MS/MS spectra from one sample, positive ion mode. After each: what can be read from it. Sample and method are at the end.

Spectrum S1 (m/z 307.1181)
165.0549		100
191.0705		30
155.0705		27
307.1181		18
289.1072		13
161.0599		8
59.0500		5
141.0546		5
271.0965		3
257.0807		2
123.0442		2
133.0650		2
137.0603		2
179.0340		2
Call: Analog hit: 7,8-dihydromethysticin | COC1=CC(=O)OC(CCc2ccc3c(c2)OCO3)C1 | [M+H]+ | delta +30.0106 | +CH2O. That gives C16H18O6 ([M+H]+). Treat the relationship as a lead only. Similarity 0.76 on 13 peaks. Eluted at 1260 s.
Peak assignments: 307.1181 C16H19O6+ (precursor); 289.1072 C16H17O5+ (loss of H2O); 271.0965 C16H15O4+ (loss of 2 H2O); 257.0807 C15H13O4+ (loss of CH6O2); 191.0705 C11H11O3+ (loss of C5H8O3); 165.0549 C9H9O3+ (loss of C7H10O3); 161.0599 C10H9O2+ (loss of C6H10O4); 137.0603 C8H9O2+ (loss of C8H10O4); 133.0650 C9H9O+ (loss of C7H10O5); 123.0442 C7H7O2+ (loss of C9H12O4)

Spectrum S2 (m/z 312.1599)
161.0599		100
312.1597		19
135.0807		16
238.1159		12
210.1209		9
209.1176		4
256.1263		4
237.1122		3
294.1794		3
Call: The ion is C19H22NO3+. Eluted at 1330 s.
Peak assignments: 312.1597 C19H22NO3+ (precursor); 209.1176 C12H17O3+ (loss of C7H5N); 161.0599 C10H9O2+ (loss of C9H13NO); 135.0807 C9H11O+ (loss of C10H11NO2)

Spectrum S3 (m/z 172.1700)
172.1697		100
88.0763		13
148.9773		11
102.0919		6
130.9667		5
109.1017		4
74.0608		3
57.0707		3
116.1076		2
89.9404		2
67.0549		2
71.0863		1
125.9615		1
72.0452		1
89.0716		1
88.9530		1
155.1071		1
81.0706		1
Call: Ion C10H22NO+, likely [M+H]+ of C10H21NO; structure open. Eluted at 1298 s.
Structure candidates for C10H21NO [M+H]+, most likely first: Decanamide, CCCCCCCCCC(N)=O: 0.19; N,N-Dimethyloctanamide, CCCCCCCC(=O)N(C)C: 0.08; something else: 0.73
Peak assignments: 172.1697 C10H22NO+ (precursor); 116.1076 C6H14NO+ (loss of C4H8); 109.1017 C8H13+ (loss of C2H9NO); 102.0919 C5H12NO+ (loss of C5H10); 88.0763 C4H10NO+ (loss of C6H12); 74.0608 C3H8NO+ (loss of C7H14); 72.0452 C3H6NO+ (loss of C7H16); 71.0863 C5H11+ (loss of C5H11NO); 67.0549 C5H7+ (loss of C5H15NO); 57.0707 C4H9+ (loss of C6H13NO)

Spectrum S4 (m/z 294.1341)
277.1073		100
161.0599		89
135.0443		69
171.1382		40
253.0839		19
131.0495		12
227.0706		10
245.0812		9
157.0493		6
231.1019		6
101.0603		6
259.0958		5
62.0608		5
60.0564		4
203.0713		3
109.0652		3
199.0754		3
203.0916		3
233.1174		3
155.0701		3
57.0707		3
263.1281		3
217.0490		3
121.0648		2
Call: Formula C15H16O5, ion [M+NH4]+. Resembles 7,8-dihydromethysticin (COC1=CC(=O)OC(CCc2ccc3c(c2)OCO3)C1) but not peak for peak; possibly an isomer. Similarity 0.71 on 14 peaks. Eluted at 1214 s.
Peak assignments: 277.1073 C15H17O5+ (loss of NH3); 245.0812 C14H13O4+ (loss of CH7NO); 231.1019 C14H15O3+ (loss of CH5NO2); 227.0706 C14H11O3+ (loss of CH9NO2); 217.0490 C12H9O4+ (loss of C3H11NO); 203.0713 C12H11O3+ (loss of C3H9NO2); 199.0754 C13H11O2+ (loss of C2H9NO3); 161.0599 C10H9O2+ (loss of C5H11NO3); 155.0701 C8H11O3+ (loss of C7H9NO2); 135.0443 C8H7O2+ (loss of C7H13NO3); 131.0495 C9H7O+ (loss of C6H13NO4); 109.0652 C7H9O+ (loss of C8H11NO4)

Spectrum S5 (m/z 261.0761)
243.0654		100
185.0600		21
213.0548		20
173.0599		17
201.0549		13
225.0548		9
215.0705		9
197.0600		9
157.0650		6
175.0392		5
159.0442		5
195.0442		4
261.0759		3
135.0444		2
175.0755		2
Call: Ion C14H13O5+, likely [M+H]+ of C14H12O5; structure open. Class: Benzodioxoles. Eluted at 1173 s.
Structure candidates for C14H12O5 [M+H]+, most likely first: O=C1C=C(O)CC(C=Cc2ccc3c(c2)OCO3)O1 (in silico): 0.19; O=C1CC(=O)C(=Cc2ccc3c(c2)OCO3)C(O)C1 (in silico): 0.03; something else: 0.78
Peak assignments: 261.0759 C14H13O5+ (precursor); 243.0654 C14H11O4+ (loss of H2O); 225.0548 C14H9O3+ (loss of 2 H2O); 215.0705 C13H11O3+ (loss of CH2O2); 213.0548 C13H9O3+ (loss of CH4O2); 201.0549 C12H9O3+ (loss of C2H4O2); 197.0600 C13H9O2+ (loss of CH2O2 + H2O); 195.0442 C13H7O2+ (loss of CH6O3); 185.0600 C12H9O2+ (loss of C2H4O3); 175.0392 C10H7O3+ (loss of C4H6O2); 173.0599 C11H9O2+ (loss of C3H4O3); 159.0442 C10H7O2+ (loss of C4H6O3); 157.0650 C11H9O+ (loss of C3H4O4)

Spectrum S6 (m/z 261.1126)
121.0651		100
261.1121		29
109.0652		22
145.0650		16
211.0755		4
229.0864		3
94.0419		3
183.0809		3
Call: The ion is C15H17O4+. Eluted at 1203 s.
Peak assignments: 261.1121 C15H17O4+ (precursor); 211.0755 C14H11O2+ (loss of CH6O2); 145.0650 C10H9O+ (loss of C5H8O3); 121.0651 C8H9O+ (loss of C7H8O3); 109.0652 C7H9O+ (loss of C8H8O3)

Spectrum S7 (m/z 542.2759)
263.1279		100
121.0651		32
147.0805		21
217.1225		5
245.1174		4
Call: Ion formula probably C30H40NO8+. Eluted at 1188 s.
Peak assignments: 263.1279 C15H19O4+; 245.1174 C15H17O3+; 217.1225 C14H17O2+; 147.0805 C10H11O+; 121.0651 C8H9O+

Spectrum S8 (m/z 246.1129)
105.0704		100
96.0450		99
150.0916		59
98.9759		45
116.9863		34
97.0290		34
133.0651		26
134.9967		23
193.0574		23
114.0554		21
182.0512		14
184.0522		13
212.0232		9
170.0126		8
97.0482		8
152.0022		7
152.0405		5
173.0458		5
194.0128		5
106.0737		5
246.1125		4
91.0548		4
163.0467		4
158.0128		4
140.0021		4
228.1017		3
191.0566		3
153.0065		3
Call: The ion is C14H16NO3+. May be an in-source fragment. Eluted at 1310 s.
Peak assignments: 246.1125 C14H16NO3+ (precursor); 184.0522 C12H8O2+•; 150.0916 C9H12NO+ (loss of C5H4O2); 133.0651 C9H9O+ (loss of C5H7NO2); 114.0554 C5H8NO2+ (loss of C9H8O); 105.0704 C8H9+ (loss of C6H7NO3); 97.0290 C5H5O2+ (loss of C9H11NO); 96.0450 C5H6NO+ (loss of C9H10O2); 91.0548 C7H7+ (loss of C7H9NO3)

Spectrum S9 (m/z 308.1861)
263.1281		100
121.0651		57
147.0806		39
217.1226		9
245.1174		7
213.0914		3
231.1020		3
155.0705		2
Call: The ion is C17H26NO4+. Eluted at 1187 s.
Peak assignments: 263.1281 C15H19O4+ (loss of C2H7N); 245.1174 C15H17O3+ (loss of C2H9NO); 217.1226 C14H17O2+ (loss of C3H9NO2); 147.0806 C10H11O+ (loss of C7H15NO3); 121.0651 C8H9O+ (loss of C9H17NO3)

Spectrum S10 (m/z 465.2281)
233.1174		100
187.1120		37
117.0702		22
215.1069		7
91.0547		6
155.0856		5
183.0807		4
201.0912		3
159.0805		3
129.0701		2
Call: The ion is C28H33O6+. Eluted at 1199 s.
Peak assignments: 233.1174 C14H17O3+; 215.1069 C14H15O2+; 187.1120 C13H15O+; 183.0807 C13H11O+; 155.0856 C12H11+; 117.0702 C9H9+; 91.0547 C7H7+

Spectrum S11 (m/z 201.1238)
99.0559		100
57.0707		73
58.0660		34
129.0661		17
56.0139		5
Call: The ion is C9H17N2O3+. Eluted at 1271 s.
Peak assignments: 129.0661 C5H9N2O2+ (loss of C4H8O); 99.0559 C4H7N2O+ (loss of C5H10O2); 58.0660 C3H8N+ (loss of C6H9NO3); 57.0707 C4H9+ (loss of C5H8N2O3); 56.0139 C2H2NO+ (loss of C7H15NO2)

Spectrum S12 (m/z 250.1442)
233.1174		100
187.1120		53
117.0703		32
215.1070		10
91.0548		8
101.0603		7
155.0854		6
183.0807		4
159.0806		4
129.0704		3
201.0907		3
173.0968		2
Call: The ion is C14H20NO3+. Eluted at 1255 s.
Peak assignments: 233.1174 C14H17O3+ (loss of NH3); 215.1070 C14H15O2+ (loss of H2O + NH3); 187.1120 C13H15O+ (loss of CH5NO2); 183.0807 C13H11O+ (loss of CH9NO2); 155.0854 C12H11+ (loss of C2H9NO3); 117.0703 C9H9+ (loss of C5H11NO3); 101.0603 C5H9O2+ (loss of C9H11NO); 91.0548 C7H7+ (loss of C7H13NO3)

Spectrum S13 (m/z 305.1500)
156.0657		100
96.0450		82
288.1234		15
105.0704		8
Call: Ion C16H21N2O4+, likely [M+NH4]+ of C16H17NO4; structure open. Eluted at 1310 s.
Structure candidates for C16H17NO4 [M+NH4]+, most likely first: Pipermethystine, CC(=O)OC1C=CC(=O)N(C(=O)CCc2ccccc2)C1: 0.27; something else: 0.73
Peak assignments: 288.1234 C16H18NO4+ (loss of NH3); 156.0657 C7H10NO3+ (loss of C9H11NO); 105.0704 C8H9+; 96.0450 C5H6NO+

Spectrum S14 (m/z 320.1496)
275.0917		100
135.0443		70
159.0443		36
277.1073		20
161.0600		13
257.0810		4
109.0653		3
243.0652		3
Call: Ion formula probably C17H22NO5+. Eluted at 1175 s.
Peak assignments: 277.1073 C15H17O5+ (loss of C2H5N); 275.0917 C15H15O5+ (loss of C2H7N); 161.0600 C10H9O2+ (loss of C7H13NO3); 159.0443 C10H7O2+ (loss of C7H15NO3); 135.0443 C8H7O2+ (loss of C9H15NO3)

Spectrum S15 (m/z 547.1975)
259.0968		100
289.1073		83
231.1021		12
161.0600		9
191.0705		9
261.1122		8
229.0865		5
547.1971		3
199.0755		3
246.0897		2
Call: Ion C31H31O9+; neutral C31H30O9, RDBE 17; structure open. Eluted at 1332 s.
Peak assignments: 547.1971 C31H31O9+ (precursor); 289.1073 C16H17O5+; 261.1122 C15H17O4+; 259.0968 C15H15O4+; 231.1021 C14H15O3+; 229.0865 C14H13O3+; 191.0705 C11H11O3+; 161.0600 C10H9O2+

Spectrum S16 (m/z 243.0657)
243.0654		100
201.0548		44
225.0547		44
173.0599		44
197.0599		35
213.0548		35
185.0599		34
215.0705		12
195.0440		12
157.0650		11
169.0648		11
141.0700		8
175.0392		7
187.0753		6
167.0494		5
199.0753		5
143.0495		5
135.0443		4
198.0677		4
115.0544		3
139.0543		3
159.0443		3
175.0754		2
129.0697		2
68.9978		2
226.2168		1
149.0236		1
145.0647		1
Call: The ion is C14H11O4+. Eluted at 1173 s.
Peak assignments: 243.0654 C14H11O4+ (precursor); 225.0547 C14H9O3+ (loss of H2O); 215.0705 C13H11O3+ (loss of CO); 213.0548 C13H9O3+ (loss of CH2O); 201.0548 C12H9O3+ (loss of C2H2O); 199.0753 C13H11O2+ (loss of CO2); 197.0599 C13H9O2+ (loss of CH2O2); 195.0440 C13H7O2+ (loss of CH4O2); 187.0753 C12H11O2+ (loss of C2O2); 185.0599 C12H9O2+ (loss of C2H2O2); 175.0392 C10H7O3+ (loss of C4H4O); 173.0599 C11H9O2+ (loss of C3H2O2); 169.0648 C12H9O+ (loss of C2H2O3); 167.0494 C12H7O+ (loss of C2H4O3); 159.0443 C10H7O2+ (loss of C4H4O2); 157.0650 C11H9O+ (loss of C3H2O3); 143.0495 C10H7O+ (loss of C4H4O3); 141.0700 C11H9+ (loss of C3H2O4); 139.0543 C11H7+ (loss of C3H4O4); 135.0443 C8H7O2+ (loss of C6H4O2); 129.0697 C10H9+ (loss of C4H2O4); 115.0544 C9H7+ (loss of C5H4O4); 68.9978 C3HO2+ (loss of C11H10O2)

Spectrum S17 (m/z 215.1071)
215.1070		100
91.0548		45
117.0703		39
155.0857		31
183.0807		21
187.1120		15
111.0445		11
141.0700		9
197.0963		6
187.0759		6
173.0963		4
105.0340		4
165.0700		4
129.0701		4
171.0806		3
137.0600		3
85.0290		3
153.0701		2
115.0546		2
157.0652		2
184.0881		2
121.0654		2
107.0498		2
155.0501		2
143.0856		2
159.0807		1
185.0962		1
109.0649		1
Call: The ion is C14H15O2+. Eluted at 1199 s.
Peak assignments: 215.1070 C14H15O2+ (precursor); 197.0963 C14H13O+ (loss of H2O); 187.1120 C13H15O+ (loss of CO); 187.0759 C12H11O2+ (loss of C2H4); 183.0807 C13H11O+ (loss of CH4O); 173.0963 C12H13O+ (loss of C2H2O); 171.0806 C12H11O+ (loss of C2H4O); 165.0700 C13H9+ (loss of CH6O2); 155.0857 C12H11+ (loss of C2H4O2); 153.0701 C12H9+ (loss of C2H6O2); 141.0700 C11H9+ (loss of C3H6O2); 137.0600 C8H9O2+ (loss of C6H6); 129.0701 C10H9+ (loss of C4H6O2); 117.0703 C9H9+ (loss of C5H6O2); 111.0445 C6H7O2+ (loss of C8H8); 105.0340 C7H5O+ (loss of C7H10O); 91.0548 C7H7+ (loss of C7H8O2); 85.0290 C4H5O2+ (loss of C10H10)

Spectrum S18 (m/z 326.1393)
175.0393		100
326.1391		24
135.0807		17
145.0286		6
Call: The ion is C19H20NO4+. Eluted at 1307 s.
Peak assignments: 326.1391 C19H20NO4+ (precursor); 175.0393 C10H7O3+ (loss of C9H13NO); 145.0286 C9H5O2+ (loss of C10H15NO2); 135.0807 C9H11O+ (loss of C10H9NO3)

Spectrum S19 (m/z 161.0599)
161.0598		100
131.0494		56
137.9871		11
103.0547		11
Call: The ion is C10H9O2+. Eluted at 1177 s.
Structure candidates for C10H10O3 [M+H-H2O]+, most likely first: hydroxymethyl 3-phenylprop-2-enoate, O=C(C=Cc1ccccc1)OCO: 0.11; something else: 0.89
Peak assignments: 161.0598 C10H9O2+ (precursor); 131.0494 C9H7O+ (loss of CH2O); 103.0547 C8H7+ (loss of C2H2O2)

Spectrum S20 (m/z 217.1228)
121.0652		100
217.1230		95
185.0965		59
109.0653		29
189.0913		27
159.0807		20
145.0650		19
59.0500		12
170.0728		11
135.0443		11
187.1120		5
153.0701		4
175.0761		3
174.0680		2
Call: The ion is C14H17O2+. Eluted at 1189 s.
Peak assignments: 217.1230 C14H17O2+ (precursor); 189.0913 C12H13O2+ (loss of C2H4); 187.1120 C13H15O+ (loss of CH2O); 185.0965 C13H13O+ (loss of CH4O); 170.0728 C12H10O+•; 159.0807 C11H11O+ (loss of C3H6O); 145.0650 C10H9O+ (loss of C4H8O); 135.0443 C8H7O2+ (loss of C6H10); 121.0652 C8H9O+ (loss of C6H8O); 109.0653 C7H9O+ (loss of C7H8O); 59.0500 C3H7O+ (loss of C11H10O)

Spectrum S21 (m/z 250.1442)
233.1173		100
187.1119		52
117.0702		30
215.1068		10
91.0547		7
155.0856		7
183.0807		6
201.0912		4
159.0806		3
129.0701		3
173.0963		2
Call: The ion is C14H20NO3+. Eluted at 1197 s.
Peak assignments: 233.1173 C14H17O3+ (loss of NH3); 215.1068 C14H15O2+ (loss of H2O + NH3); 187.1119 C13H15O+ (loss of CH5NO2); 183.0807 C13H11O+ (loss of CH9NO2); 155.0856 C12H11+ (loss of C2H9NO3); 117.0702 C9H9+ (loss of C5H11NO3); 91.0547 C7H7+ (loss of C7H13NO3)

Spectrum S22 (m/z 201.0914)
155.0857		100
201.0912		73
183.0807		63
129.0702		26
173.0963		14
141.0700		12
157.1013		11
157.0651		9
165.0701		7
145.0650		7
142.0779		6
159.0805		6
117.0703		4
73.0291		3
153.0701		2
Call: The ion is C13H13O2+. Eluted at 1200 s.
Peak assignments: 201.0912 C13H13O2+ (precursor); 183.0807 C13H11O+ (loss of H2O); 173.0963 C12H13O+ (loss of CO); 165.0701 C13H9+ (loss of 2 H2O); 159.0805 C11H11O+ (loss of C2H2O); 157.1013 C12H13+ (loss of CO2); 157.0651 C11H9O+ (loss of C2H4O); 155.0857 C12H11+ (loss of CH2O2); 145.0650 C10H9O+ (loss of C3H4O); 141.0700 C11H9+ (loss of C2H4O2); 129.0702 C10H9+ (loss of C3H4O2); 117.0703 C9H9+ (loss of C4H4O2)

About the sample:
Organism: Piper methysticum
Mass spectrometer: Q Exactive
This injection: strain: Honokane; material: stem
Data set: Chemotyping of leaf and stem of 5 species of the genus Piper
Keywords: piper
